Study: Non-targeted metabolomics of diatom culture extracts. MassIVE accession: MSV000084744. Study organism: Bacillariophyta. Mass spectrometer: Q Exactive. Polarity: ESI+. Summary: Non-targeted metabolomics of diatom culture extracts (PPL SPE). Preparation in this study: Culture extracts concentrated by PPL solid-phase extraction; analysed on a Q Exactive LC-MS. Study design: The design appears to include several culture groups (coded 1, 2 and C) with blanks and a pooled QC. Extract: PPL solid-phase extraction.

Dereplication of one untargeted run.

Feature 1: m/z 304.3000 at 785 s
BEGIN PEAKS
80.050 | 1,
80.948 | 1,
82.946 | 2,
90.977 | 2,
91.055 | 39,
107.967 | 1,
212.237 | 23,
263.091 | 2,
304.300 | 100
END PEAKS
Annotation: Benzododecinium, CCCCCCCCCCCC[N+](C)(C)Cc1ccccc1 or a close isomer (C21H38N, [M]+). Confidence 0.97.
Ranked candidates for C21H38N [M]+: Benzododecinium, CCCCCCCCCCCC[N+](C)(C)Cc1ccccc1: 97% | none of these: 3%
Peak assignments: 91.055 = C7H7+ | 212.237 = C14H30N+ | 304.300 = C21H38N+ (precursor)

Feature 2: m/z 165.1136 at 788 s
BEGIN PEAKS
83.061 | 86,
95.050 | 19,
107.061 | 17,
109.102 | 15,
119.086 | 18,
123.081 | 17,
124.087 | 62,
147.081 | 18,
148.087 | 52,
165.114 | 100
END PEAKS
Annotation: Composition C8H13N4+; not identified further. Confidence 0.95.
Peak assignments: 83.061 = C4H7N2+ | 107.061 = C6H7N2+ | 124.087 = C6H10N3+ | 148.087 = C8H10N3+ | 165.114 = C8H13N4+ (precursor)

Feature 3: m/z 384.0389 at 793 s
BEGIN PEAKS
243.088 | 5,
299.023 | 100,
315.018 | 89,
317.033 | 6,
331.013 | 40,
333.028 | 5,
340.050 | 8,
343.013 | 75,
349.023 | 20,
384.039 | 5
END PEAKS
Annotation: No confident match or formula.

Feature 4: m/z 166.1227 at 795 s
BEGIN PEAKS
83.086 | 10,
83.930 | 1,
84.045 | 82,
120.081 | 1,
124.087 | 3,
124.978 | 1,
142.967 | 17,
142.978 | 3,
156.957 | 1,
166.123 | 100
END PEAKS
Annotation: Composition C10H16NO+; not identified further. Confidence 0.98.
Peak assignments: 83.086 = C6H11+ | 84.045 = C4H6NO+ | 166.123 = C10H16NO+ (precursor)

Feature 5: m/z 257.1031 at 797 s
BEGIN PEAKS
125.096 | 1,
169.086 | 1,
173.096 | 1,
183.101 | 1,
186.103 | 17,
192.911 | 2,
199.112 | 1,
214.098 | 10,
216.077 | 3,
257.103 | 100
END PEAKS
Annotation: Ion C13H13N4O2+, likely [M+H]+ of C13H12N4O2; structure open. Confidence 0.96.
Ranked candidates for C13H12N4O2 [M+H]+: Lumiflavin, Cc1cc2nc3c(O)nc(=O)nc-3n(C)c2cc1C: 15% | none of these: 85%
Peak assignments: 186.103 = C11H12N3+ | 214.098 = C12H12N3O+ | 216.077 = C11H10N3O2+ | 257.103 = C13H13N4O2+ (precursor)

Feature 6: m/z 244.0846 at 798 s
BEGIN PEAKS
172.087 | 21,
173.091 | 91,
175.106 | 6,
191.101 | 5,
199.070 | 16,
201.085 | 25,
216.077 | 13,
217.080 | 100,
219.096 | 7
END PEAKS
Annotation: Not annotated.

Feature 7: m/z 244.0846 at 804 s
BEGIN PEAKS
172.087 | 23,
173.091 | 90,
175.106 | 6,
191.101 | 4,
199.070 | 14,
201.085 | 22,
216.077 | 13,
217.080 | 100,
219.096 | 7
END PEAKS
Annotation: Unassigned.

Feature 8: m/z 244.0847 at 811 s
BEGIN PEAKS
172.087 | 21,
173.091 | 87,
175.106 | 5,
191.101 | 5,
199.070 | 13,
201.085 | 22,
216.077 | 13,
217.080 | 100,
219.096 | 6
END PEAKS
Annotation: No confident match or formula.

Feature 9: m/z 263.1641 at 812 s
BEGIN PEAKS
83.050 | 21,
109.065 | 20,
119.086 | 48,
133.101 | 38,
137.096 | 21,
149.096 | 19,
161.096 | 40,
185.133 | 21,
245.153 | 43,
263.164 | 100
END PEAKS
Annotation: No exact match. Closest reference: Rupestonic acid, C=C(C(=O)O)C1CCC(C)C2CC(=O)C(C)=C2C1 ([M+H]+ 249.1485), shifted by +14.0157 (+CH2). So [M+H]+ of C16H22O3. Treat the relationship as a lead only.
Peak assignments: 83.050 = C5H7O+ | 109.065 = C7H9O+ | 119.086 = C9H11+ | 137.096 = C9H13O+ | 161.096 = C11H13O+ | 185.133 = C14H17+ | 245.153 = C16H21O2+ | 263.164 = C16H23O3+ (precursor)

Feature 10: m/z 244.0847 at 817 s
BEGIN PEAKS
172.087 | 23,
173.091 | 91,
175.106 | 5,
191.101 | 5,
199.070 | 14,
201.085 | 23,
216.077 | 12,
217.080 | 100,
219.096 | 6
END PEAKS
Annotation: No confident match or formula.

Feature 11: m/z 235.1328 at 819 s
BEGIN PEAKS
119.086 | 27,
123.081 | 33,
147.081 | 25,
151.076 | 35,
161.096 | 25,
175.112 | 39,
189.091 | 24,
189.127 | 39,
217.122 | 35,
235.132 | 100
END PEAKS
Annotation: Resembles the [M+H-2H2O]+ spectrum of artemisinin (CC1CCC2C(C)C(=O)OC3OC4(C)CCC1C32OO4, m/z 247.1329); the precursor differs by -C. Ion formula C14H19O3+. The link is tentative.
Peak assignments: 119.086 = C9H11+ | 147.081 = C10H11O+ | 151.076 = C9H11O2+ | 161.096 = C11H13O+ | 175.112 = C12H15O+ | 189.091 = C12H13O2+ | 189.127 = C13H17O+ | 217.122 = C14H17O2+ | 235.132 = C14H19O3+ (precursor)

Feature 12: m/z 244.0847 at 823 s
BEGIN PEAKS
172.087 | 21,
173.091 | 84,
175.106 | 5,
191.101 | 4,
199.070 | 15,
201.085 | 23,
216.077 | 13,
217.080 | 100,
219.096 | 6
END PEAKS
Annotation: Not annotated.

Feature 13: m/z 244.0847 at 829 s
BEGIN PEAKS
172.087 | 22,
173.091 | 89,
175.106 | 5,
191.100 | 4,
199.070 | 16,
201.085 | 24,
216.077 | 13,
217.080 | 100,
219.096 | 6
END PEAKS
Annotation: No confident match or formula.

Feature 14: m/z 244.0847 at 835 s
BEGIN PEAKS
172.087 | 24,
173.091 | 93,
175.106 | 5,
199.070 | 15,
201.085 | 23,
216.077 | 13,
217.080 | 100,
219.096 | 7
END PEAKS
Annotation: No annotation.

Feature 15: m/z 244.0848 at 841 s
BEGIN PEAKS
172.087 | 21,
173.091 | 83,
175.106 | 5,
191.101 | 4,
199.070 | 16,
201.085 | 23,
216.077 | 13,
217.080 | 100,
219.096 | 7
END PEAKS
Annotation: Not annotated.

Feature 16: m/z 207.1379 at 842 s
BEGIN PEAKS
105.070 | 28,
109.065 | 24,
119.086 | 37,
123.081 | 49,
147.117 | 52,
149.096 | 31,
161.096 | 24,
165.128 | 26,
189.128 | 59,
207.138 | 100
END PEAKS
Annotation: Composition C13H19O2+; not identified further. Confidence 1.00.
Peak assignments: 105.070 = C8H9+ | 109.065 = C7H9O+ | 119.086 = C9H11+ | 147.117 = C11H15+ | 161.096 = C11H13O+ | 165.128 = C11H17O+ | 189.128 = C13H17O+ | 207.138 = C13H19O2+ (precursor)

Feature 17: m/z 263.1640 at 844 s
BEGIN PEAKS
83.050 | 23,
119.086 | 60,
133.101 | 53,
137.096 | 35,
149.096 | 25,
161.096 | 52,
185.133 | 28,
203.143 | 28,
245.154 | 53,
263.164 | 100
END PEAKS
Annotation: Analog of Damsin (C=C1C(=O)OC2C1CCC(C)C1CCC(=O)C12C); mass difference +14.0157, +CH2. Likely C16H22O3, observed as [M+H]+. Treat the relationship as a lead only.
Peak assignments: 119.086 = C9H11+ | 137.096 = C9H13O+ | 161.096 = C11H13O+ | 185.133 = C14H17+ | 203.143 = C14H19O+ | 245.154 = C16H21O2+ | 263.164 = C16H23O3+ (precursor)

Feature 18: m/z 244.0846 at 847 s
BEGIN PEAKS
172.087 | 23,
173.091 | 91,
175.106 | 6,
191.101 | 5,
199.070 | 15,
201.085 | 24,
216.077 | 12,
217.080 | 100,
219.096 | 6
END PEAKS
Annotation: Unknown.

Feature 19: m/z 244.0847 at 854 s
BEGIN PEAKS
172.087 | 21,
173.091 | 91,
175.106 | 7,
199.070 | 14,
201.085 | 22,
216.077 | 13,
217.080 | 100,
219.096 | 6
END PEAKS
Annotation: Unassigned.

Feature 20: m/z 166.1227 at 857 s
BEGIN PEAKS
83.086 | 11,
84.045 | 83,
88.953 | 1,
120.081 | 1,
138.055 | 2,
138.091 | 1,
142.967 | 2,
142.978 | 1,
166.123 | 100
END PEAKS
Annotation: Composition C10H16NO+; not identified further. Confidence 0.98.
Peak assignments: 83.086 = C6H11+ | 84.045 = C4H6NO+ | 166.123 = C10H16NO+ (precursor)

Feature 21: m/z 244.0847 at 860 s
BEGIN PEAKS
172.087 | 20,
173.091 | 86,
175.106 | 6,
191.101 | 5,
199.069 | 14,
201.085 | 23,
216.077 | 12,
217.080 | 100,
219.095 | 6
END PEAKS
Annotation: Unassigned.

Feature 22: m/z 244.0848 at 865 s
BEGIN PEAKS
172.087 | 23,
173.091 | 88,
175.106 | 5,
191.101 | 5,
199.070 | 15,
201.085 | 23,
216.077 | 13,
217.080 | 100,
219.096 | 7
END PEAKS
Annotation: No annotation.

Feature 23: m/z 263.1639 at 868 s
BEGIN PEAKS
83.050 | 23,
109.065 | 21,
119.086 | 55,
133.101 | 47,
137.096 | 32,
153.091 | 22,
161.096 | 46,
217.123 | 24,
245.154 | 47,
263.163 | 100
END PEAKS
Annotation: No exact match. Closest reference: Walleminone, C=C1CC(O)C(O)C(C)C(=O)CC2C1CC2(C)C ([M+H-H2O]+ 235.1693), shifted by +27.9949 (+CO). That gives C16H23O3+. The link is tentative.
Peak assignments: 83.050 = C5H7O+ | 109.065 = C7H9O+ | 119.086 = C9H11+ | 137.096 = C9H13O+ | 161.096 = C11H13O+ | 245.154 = C16H21O2+ | 263.163 = C16H23O3+ (precursor)

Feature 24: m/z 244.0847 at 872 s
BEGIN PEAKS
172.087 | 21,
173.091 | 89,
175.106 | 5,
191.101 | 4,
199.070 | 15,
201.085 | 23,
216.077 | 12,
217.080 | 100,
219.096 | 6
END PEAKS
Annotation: No confident match or formula.

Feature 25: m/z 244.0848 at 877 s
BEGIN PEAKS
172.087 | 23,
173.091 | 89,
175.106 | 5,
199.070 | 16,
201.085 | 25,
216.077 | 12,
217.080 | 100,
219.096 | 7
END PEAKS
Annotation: Not annotated.

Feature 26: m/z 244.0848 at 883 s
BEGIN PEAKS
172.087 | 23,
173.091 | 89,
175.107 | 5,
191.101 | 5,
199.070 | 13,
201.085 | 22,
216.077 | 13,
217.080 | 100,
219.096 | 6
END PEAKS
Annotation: Unknown.

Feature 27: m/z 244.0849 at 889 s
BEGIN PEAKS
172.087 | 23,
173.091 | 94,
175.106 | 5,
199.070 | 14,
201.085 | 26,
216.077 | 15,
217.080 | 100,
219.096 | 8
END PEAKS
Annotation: Unknown.

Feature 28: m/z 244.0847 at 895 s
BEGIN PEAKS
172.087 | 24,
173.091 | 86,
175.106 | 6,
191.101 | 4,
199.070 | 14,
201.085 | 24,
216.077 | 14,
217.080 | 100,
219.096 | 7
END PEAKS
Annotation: Unknown.

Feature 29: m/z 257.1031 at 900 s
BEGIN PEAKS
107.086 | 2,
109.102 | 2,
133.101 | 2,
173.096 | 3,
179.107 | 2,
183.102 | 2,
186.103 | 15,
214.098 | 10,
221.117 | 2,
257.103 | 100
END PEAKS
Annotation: Ion C13H13N4O2+, likely [M+H]+ of C13H12N4O2; structure open. Confidence 0.96.
Ranked candidates for C13H12N4O2 [M+H]+: Lumiflavin, Cc1cc2nc3c(O)nc(=O)nc-3n(C)c2cc1C: 15% | none of these: 85%
Peak assignments: 186.103 = C11H12N3+ | 214.098 = C12H12N3O+ | 257.103 = C13H13N4O2+ (precursor)
